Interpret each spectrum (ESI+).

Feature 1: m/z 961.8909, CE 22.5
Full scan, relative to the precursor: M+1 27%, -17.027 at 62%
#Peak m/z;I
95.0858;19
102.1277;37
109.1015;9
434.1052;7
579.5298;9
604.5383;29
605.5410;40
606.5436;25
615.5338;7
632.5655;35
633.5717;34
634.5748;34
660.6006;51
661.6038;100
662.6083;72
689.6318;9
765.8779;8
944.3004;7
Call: Composition C60H117N2O6+; not identified further. This ion alone may not settle the call. Confidence 0.92. Retention time: 15.2 min.
Peak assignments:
- 95.0858 C7H11+
- 102.1277 C6H16N+
- 109.1015 C8H13+
- 605.5410 C38H71NO4+•
- 606.5436 C38H72NO4+
- 615.5338 C35H71N2O6+
- 633.5717 C40H75NO4+•
- 634.5748 C40H76NO4+
- 661.6038 C42H79NO4+•
- 662.6083 C42H80NO4+

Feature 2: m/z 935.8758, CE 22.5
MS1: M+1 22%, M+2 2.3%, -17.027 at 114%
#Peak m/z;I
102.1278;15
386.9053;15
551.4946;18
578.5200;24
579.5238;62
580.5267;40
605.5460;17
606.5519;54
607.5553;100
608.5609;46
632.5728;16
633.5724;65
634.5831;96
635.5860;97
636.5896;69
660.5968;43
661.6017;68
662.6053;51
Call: Composition C58H115N2O6+; not identified further. This ion alone may not settle the call. Confidence 0.98. Retention time: 15.2 min.
Peak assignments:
- 102.1278 C6H16N+
- 580.5267 C36H70NO4+
- 605.5460 C34H73N2O6+
- 633.5724 C40H75NO4+•
- 636.5896 C40H78NO4+
- 661.6017 C42H79NO4+•
- 662.6053 C42H80NO4+

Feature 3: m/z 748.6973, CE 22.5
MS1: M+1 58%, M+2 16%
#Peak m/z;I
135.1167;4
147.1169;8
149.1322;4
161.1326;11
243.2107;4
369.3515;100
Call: cholesteryl ester; CE 24:3; C51H86O2; [M+NH4]+. Double-bond position and branching are not determined. Retention time: 15.2 min.
Peak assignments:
- 147.1169 C11H15+
- 161.1326 C12H17+
- 369.3515 C27H45+

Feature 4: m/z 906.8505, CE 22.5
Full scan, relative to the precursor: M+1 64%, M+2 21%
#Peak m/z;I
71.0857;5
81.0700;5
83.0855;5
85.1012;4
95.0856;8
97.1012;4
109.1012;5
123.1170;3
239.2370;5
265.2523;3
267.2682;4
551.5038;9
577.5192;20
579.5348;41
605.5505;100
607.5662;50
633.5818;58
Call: Lipid: TG 54:1 (C57H108O6, [M+NH4]+). Retention time: 15.2 min.
Peak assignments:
- 71.0857 C5H11+
- 81.0700 C6H9+
- 83.0855 C6H11+
- 95.0856 C7H11+
- 97.1012 C7H13+
- 109.1012 C8H13+
- 239.2370 C16H31O+
- 551.5038 C35H67O4+
- 577.5192 C37H69O4+
- 579.5348 C37H71O4+
- 605.5505 C39H73O4+
- 607.5662 C39H75O4+
- 633.5818 C41H77O4+

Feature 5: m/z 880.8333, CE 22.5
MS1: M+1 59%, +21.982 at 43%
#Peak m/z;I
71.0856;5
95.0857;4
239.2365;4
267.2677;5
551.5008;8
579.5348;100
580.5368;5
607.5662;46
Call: Lipid: TG 52:0 (C55H106O6, [M+NH4]+). Retention time: 15.2 min.
Peak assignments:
- 71.0856 C5H11+
- 95.0857 C7H11+
- 267.2677 C18H35O+
- 551.5008 C35H67O4+
- 579.5348 C37H71O4+
- 607.5662 C39H75O4+

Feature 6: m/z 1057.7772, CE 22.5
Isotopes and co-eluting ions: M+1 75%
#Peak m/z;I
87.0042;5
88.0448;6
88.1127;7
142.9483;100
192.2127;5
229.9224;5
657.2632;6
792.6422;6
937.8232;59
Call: Not annotated. Retention time: 15.2 min.

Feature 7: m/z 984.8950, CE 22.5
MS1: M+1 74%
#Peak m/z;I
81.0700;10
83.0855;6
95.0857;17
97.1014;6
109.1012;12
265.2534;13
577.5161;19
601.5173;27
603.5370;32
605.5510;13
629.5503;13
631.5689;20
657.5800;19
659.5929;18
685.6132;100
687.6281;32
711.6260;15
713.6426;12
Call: Level 3: TG 60:4 | C63H114O6 | [M+NH4]+. Sum composition; the individual chains are not resolved. Retention time: 15.2 min.
Peak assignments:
- 81.0700 C6H9+
- 83.0855 C6H11+
- 95.0857 C7H11+
- 97.1014 C7H13+
- 109.1012 C8H13+
- 265.2534 C18H33O+
- 577.5161 C37H69O4+
- 601.5173 C39H69O4+
- 603.5370 C39H71O4+
- 605.5510 C39H73O4+
- 629.5503 C41H73O4+
- 631.5689 C41H75O4+
- 657.5800 C43H77O4+
- 685.6132 C45H81O4+
- 687.6281 C45H83O4+
- 711.6260 C47H83O4+
- 713.6426 C47H85O4+

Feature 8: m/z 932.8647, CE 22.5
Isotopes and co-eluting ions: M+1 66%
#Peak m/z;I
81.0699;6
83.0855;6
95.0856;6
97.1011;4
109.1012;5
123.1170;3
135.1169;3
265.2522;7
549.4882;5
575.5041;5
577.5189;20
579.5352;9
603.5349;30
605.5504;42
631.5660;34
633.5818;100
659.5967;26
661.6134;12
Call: [M+NH4]+ of TG 56:2, C59H110O6 (rule-based lipid annotation). Only the total of carbons and double bonds is known. Retention time: 15.2 min.
Peak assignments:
- 81.0699 C6H9+
- 83.0855 C6H11+
- 95.0856 C7H11+
- 97.1011 C7H13+
- 109.1012 C8H13+
- 265.2522 C18H33O+
- 549.4882 C35H65O4+
- 575.5041 C37H67O4+
- 577.5189 C37H69O4+
- 579.5352 C37H71O4+
- 603.5349 C39H71O4+
- 605.5504 C39H73O4+
- 631.5660 C41H75O4+
- 633.5818 C41H77O4+
- 659.5967 C43H79O4+
- 661.6134 C43H81O4+

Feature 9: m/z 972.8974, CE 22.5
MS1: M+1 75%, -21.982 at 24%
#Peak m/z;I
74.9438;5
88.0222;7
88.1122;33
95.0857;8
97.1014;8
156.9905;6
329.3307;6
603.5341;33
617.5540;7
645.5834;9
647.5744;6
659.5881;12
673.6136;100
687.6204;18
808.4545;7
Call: Composition C62H118NO6+; not identified further. Class: Glycerolipids. Confidence 1.00. Retention time: 15.3 min.
Peak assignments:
- 95.0857 C7H11+
- 97.1014 C7H13+
- 603.5341 C39H71O4+
- 617.5540 C40H73O4+
- 645.5834 C42H77O4+
- 659.5881 C42H77NO4+•
- 673.6136 C44H81O4+
- 687.6204 C44H81NO4+•

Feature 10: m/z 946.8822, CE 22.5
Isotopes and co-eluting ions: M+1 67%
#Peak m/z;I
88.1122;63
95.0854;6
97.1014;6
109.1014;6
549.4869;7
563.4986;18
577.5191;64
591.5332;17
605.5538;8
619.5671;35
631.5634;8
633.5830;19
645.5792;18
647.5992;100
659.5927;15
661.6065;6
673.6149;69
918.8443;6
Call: Composition C60H116NO6+; not identified further. Class: Glycerolipids. Confidence 0.99. Retention time: 15.3 min.
Peak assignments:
- 95.0854 C7H11+
- 97.1014 C7H13+
- 109.1014 C8H13+
- 549.4869 C35H65O4+
- 577.5191 C37H69O4+
- 591.5332 C38H71O4+
- 605.5538 C39H73O4+
- 619.5671 C40H75O4+
- 631.5634 C41H75O4+
- 633.5830 C41H77O4+
- 645.5792 C42H77O4+
- 647.5992 C42H79O4+
- 673.6149 C44H81O4+
- 918.8443 C58H112NO6+ (C2H4 lost)

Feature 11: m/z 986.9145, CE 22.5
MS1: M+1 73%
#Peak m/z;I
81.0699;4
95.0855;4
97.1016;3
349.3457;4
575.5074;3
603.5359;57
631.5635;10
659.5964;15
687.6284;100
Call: Lipid: TG 60:3 (C63H116O6, [M+NH4]+). Retention time: 15.4 min.
Peak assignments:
- 95.0855 C7H11+
- 349.3457 C24H45O+
- 603.5359 C39H71O4+
- 631.5635 C41H75O4+
- 659.5964 C43H79O4+
- 687.6284 C45H83O4+

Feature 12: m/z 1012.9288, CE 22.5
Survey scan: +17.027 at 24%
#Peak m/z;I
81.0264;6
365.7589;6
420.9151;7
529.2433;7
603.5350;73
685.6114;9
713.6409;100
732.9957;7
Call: Lipid: TG 62:4 (C65H118O6, [M+NH4]+). Retention time: 15.4 min.
Peak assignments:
- 603.5350 C39H71O4+
- 685.6114 C45H81O4+
- 713.6409 C47H85O4+

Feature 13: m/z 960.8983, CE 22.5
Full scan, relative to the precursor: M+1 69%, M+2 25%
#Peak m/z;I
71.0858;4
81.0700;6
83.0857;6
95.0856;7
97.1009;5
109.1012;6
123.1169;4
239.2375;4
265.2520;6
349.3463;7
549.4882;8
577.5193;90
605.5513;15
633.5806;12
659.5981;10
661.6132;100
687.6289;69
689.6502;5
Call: triacylglycerol; TG 58:2; C61H114O6; [M+NH4]+. Only the total of carbons and double bonds is known. Retention time: 15.4 min.
Peak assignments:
- 71.0858 C5H11+
- 81.0700 C6H9+
- 83.0857 C6H11+
- 95.0856 C7H11+
- 97.1009 C7H13+
- 109.1012 C8H13+
- 123.1169 C9H15+
- 239.2375 C16H31O+
- 265.2520 C18H33O+
- 349.3463 C24H45O+
- 549.4882 C35H65O4+
- 577.5193 C37H69O4+
- 605.5513 C39H73O4+
- 633.5806 C41H77O4+
- 659.5981 C43H79O4+
- 661.6132 C43H81O4+
- 687.6289 C45H83O4+

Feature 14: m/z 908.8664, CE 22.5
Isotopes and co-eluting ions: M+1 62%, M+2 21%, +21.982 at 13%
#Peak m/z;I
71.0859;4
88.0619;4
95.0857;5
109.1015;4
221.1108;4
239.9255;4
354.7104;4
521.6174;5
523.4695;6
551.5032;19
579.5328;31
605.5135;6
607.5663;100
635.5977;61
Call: [M+NH4]+ of TG 54:0, C57H110O6 (rule-based lipid annotation). Sum composition; the individual chains are not resolved. Retention time: 15.5 min.
Peak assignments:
- 95.0857 C7H11+
- 109.1015 C8H13+
- 523.4695 C33H63O4+
- 551.5032 C35H67O4+
- 579.5328 C37H71O4+
- 607.5663 C39H75O4+
- 635.5977 C41H79O4+

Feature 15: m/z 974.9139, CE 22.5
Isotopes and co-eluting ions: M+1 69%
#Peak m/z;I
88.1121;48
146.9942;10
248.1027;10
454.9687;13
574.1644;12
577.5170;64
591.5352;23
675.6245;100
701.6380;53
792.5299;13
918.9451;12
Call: Formula only (level 4): ion C62H120NO6+; adduct uncertain. Retention time: 15.5 min.
Peak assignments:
- 88.1121 C5H14N+
- 577.5170 C37H69O4+
- 591.5352 C38H71O4+

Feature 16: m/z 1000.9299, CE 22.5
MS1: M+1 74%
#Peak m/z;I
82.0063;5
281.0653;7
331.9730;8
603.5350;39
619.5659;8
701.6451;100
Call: Level 3: TG 61:3 | C64H118O6 | [M+NH4]+. Only the total of carbons and double bonds is known. Retention time: 15.5 min.
Peak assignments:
- 603.5350 C39H71O4+
- 619.5659 C40H75O4+
- 701.6451 C46H85O4+

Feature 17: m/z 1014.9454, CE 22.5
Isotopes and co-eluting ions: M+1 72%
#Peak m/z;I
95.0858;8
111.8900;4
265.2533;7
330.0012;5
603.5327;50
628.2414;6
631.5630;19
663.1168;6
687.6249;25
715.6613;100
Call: triacylglycerol; TG 62:3; C65H120O6; [M+NH4]+. Retention time: 15.6 min.
Peak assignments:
- 95.0858 C7H11+
- 265.2533 C18H33O+
- 603.5327 C39H71O4+
- 631.5630 C41H75O4+
- 687.6249 C45H83O4+
- 715.6613 C47H87O4+

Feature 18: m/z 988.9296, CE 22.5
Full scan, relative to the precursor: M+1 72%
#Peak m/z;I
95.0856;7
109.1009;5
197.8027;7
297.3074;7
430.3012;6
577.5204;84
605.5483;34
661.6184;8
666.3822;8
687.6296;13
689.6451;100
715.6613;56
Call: Lipid: TG 60:2 (C63H118O6, [M+NH4]+). Retention time: 15.6 min.
Peak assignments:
- 95.0856 C7H11+
- 109.1009 C8H13+
- 577.5204 C37H69O4+
- 605.5483 C39H73O4+
- 687.6296 C45H83O4+
- 689.6451 C45H85O4+
- 715.6613 C47H87O4+

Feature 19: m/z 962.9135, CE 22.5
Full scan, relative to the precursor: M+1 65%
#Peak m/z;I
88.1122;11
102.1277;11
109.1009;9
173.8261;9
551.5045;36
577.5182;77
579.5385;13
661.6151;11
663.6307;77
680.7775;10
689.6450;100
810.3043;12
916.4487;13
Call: Composition C61H120NO6+; not identified further. Class: Glycerolipids. Confidence 1.00. Retention time: 15.7 min.
Peak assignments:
- 109.1009 C8H13+
- 551.5045 C35H67O4+
- 577.5182 C37H69O4+
- 661.6151 C43H81O4+
- 663.6307 C43H83O4+
- 689.6450 C45H85O4+

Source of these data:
Source: Homo sapiens
Mass spectrometer: Thermo Q Exactive Orbitrap
Sample: time: 24 h; method: Reversed phase; Acquity CSH C18 (100 x 2.1mm, 1.7um); strain: HepG2; treatment: untreated control; material: HepG2 cells
Project: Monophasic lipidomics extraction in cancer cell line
